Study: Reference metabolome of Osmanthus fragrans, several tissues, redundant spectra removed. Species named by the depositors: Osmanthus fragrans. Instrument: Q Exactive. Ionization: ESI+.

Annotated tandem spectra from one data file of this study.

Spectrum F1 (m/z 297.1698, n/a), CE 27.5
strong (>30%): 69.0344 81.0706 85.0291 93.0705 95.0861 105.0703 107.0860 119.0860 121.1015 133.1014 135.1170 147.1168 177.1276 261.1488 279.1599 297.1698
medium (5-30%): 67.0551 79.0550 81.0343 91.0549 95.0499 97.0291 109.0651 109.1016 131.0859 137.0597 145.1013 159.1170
Ion formula C16H25O5+; adduct and structure open.

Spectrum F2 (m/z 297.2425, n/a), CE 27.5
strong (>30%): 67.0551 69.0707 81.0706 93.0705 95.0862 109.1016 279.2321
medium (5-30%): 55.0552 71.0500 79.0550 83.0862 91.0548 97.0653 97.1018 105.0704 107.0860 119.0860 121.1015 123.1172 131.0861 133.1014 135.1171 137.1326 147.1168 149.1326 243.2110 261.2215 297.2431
Ion formula C18H33O3+; adduct and structure open.

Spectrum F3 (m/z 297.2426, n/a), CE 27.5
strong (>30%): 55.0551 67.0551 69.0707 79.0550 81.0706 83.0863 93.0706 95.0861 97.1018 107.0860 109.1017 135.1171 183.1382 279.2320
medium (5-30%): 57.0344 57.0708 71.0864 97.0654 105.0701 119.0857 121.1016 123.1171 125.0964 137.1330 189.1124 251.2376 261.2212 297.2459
Fragment formulas: 279.2320 C18H31O2+, 183.1382 C11H19O2+, 81.0706 C6H9+. Ion formula C18H33O3+; adduct and structure open.

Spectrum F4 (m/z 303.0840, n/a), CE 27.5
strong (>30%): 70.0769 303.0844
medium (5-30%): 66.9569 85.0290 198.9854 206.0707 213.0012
Unknown.

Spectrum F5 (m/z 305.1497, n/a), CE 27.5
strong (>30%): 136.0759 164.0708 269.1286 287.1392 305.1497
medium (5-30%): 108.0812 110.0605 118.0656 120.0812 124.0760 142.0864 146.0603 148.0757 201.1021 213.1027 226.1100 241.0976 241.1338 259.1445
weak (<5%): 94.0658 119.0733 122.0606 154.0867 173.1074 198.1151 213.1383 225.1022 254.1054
Main product ions: 269.1286 C16H17N2O2+, 136.0759 C8H10NO+. Ion C16H21N2O4+, likely [M+H]+ of C16H20N2O4; structure open.

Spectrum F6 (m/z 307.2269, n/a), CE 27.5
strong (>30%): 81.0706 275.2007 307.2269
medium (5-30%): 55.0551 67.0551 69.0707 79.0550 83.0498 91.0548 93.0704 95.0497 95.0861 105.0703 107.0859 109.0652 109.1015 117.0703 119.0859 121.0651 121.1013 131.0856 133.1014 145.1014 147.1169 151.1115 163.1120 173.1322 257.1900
Ion formula C19H31O3+; adduct and structure open.
Ranked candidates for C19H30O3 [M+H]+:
- CCC=CCC1C(=O)C=CC1CCCCCCCC(=O)OC 10%
- something else 90%

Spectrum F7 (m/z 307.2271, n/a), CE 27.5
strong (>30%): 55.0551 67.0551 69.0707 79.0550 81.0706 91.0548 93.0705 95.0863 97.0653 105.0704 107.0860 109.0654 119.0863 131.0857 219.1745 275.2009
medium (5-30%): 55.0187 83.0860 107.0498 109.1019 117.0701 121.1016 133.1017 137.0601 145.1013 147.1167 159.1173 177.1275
Ion formula C19H31O3+; adduct and structure open.

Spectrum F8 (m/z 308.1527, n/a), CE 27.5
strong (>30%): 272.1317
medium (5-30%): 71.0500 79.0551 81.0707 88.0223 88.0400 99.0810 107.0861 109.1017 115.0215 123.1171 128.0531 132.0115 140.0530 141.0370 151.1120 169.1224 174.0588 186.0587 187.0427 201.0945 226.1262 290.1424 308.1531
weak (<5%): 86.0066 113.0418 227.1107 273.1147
Assigned ions: 290.1424 C13H24NO4S+, 272.1317 C13H22NO3S+, 174.0588 C7H12NO2S+, 81.0707 C6H9+. Ion C13H26NO5S+, likely [M+H]+ of C13H25NO5S; structure open. Class: Carboxylic acids and derivatives.

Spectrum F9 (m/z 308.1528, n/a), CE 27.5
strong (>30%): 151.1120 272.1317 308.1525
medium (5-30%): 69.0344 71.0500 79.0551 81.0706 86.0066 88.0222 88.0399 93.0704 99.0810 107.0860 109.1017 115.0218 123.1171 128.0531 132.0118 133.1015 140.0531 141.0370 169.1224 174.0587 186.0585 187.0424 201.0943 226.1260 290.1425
Ion C13H26NO5S+, likely [M+H]+ of C13H25NO5S; structure open. Class: Carboxylic acids and derivatives.

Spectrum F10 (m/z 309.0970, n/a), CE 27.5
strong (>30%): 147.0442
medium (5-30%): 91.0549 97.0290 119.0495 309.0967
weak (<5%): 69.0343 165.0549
Ion formula C15H17O7+; adduct and structure open. Class: Cinnamic acids and derivatives.

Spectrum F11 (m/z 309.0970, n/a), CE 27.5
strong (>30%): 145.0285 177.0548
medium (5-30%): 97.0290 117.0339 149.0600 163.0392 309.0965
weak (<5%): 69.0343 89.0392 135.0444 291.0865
Ion formula C15H17O7+; adduct and structure open. Class: Cinnamic acids and derivatives.

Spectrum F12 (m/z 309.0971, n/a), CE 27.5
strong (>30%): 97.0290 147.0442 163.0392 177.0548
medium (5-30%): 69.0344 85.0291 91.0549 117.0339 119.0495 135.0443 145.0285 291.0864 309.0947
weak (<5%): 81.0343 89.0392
Ion formula C15H17O7+; adduct and structure open.

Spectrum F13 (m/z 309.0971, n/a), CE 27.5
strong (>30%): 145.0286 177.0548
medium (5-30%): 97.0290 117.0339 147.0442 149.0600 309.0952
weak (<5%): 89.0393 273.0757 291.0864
Peaks explained: 177.0548 C10H9O3+, 145.0286 C9H5O2+, 117.0339 C8H5O+, 97.0290 C5H5O2+. Ion formula C15H17O7+; adduct and structure open. Class: Cinnamic acids and derivatives.

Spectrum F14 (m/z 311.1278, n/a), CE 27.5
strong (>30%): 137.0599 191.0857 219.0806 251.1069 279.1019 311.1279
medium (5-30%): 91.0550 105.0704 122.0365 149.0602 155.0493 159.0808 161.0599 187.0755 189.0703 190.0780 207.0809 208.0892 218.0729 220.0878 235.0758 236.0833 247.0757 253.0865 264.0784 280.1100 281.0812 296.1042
Fragment formulas: 251.1069 C17H15O2+, 137.0599 C8H9O2+. Ion formula C19H19O4+; adduct and structure open.

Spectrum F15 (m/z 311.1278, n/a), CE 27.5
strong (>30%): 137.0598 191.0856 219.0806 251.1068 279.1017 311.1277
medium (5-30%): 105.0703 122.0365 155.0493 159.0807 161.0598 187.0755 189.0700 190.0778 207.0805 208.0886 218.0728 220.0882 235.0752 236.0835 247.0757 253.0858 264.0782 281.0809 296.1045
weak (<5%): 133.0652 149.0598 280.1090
Fragment formulas: 279.1017 C18H15O3+, 251.1068 C17H15O2+, 137.0598 C8H9O2+. Ion formula C19H19O4+; adduct and structure open.

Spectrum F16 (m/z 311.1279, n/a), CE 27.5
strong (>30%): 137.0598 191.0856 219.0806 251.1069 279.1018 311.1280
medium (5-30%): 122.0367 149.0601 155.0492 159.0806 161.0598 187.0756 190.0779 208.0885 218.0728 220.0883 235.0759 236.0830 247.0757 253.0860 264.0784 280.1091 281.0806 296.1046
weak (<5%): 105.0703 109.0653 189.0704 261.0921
Ion formula C19H19O4+; adduct and structure open.

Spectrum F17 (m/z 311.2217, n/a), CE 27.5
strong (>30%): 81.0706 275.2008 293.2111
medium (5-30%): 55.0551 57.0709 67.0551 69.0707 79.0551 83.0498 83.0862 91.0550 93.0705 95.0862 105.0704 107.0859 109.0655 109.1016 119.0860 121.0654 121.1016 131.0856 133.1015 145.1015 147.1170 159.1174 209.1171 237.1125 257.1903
Main product ions: 293.2111 C18H29O3+, 275.2008 C18H27O2+, 81.0706 C6H9+, 67.0551 C5H7+. Ion formula C18H31O4+; adduct and structure open. Class: Fatty Acyls.

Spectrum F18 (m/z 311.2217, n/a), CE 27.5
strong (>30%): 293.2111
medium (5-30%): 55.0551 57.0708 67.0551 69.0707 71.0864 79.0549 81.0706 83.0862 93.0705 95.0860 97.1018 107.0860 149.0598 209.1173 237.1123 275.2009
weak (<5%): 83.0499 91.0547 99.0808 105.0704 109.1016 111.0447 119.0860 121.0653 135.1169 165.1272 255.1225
Peaks explained: 293.2111 C18H29O3+, 209.1173 C12H17O3+, 81.0706 C6H9+, 69.0707 C5H9+, 67.0551 C5H7+, 55.0551 C4H7+. Ion formula C18H31O4+; adduct and structure open.

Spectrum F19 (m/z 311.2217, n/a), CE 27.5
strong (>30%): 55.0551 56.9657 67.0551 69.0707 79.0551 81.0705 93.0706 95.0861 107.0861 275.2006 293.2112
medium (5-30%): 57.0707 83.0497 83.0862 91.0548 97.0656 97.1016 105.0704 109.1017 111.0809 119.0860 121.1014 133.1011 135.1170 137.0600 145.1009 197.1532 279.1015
Peaks explained: 293.2112 C18H29O3+, 275.2006 C18H27O2+, 95.0861 C7H11+, 81.0705 C6H9+, 69.0707 C5H9+, 67.0551 C5H7+. Ion formula C18H31O4+; adduct and structure open.

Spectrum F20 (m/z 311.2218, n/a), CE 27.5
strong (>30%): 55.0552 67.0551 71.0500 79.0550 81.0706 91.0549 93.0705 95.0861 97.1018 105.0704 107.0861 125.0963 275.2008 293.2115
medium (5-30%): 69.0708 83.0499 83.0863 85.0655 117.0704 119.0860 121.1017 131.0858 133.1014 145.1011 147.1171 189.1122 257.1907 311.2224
Fragments: 275.2008 C18H27O2+, 91.0549 C7H7+, 81.0706 C6H9+, 79.0550 C6H7+, 71.0500 C4H7O+, 67.0551 C5H7+. Ion formula C18H31O4+; adduct and structure open.

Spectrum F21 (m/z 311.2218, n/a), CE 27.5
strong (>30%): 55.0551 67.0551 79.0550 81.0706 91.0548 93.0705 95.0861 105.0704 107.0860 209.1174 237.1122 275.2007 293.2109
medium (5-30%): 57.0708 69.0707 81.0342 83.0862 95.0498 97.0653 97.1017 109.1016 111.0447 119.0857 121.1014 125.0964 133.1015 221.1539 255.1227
Fragment formulas: 275.2007 C18H27O2+, 209.1174 C12H17O3+, 81.0706 C6H9+. Ion formula C18H31O4+; adduct and structure open.

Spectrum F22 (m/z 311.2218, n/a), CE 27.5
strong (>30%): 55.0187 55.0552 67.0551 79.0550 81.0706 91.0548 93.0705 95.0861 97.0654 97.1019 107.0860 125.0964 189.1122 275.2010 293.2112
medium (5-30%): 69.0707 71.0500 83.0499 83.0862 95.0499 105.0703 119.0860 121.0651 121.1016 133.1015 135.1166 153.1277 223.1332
Peaks explained: 293.2112 C18H29O3+, 275.2010 C18H27O2+, 125.0964 C8H13O+, 107.0860 C8H11+, 81.0706 C6H9+, 79.0550 C6H7+. Ion formula C18H31O4+; adduct and structure open. Class: Fatty Acyls.
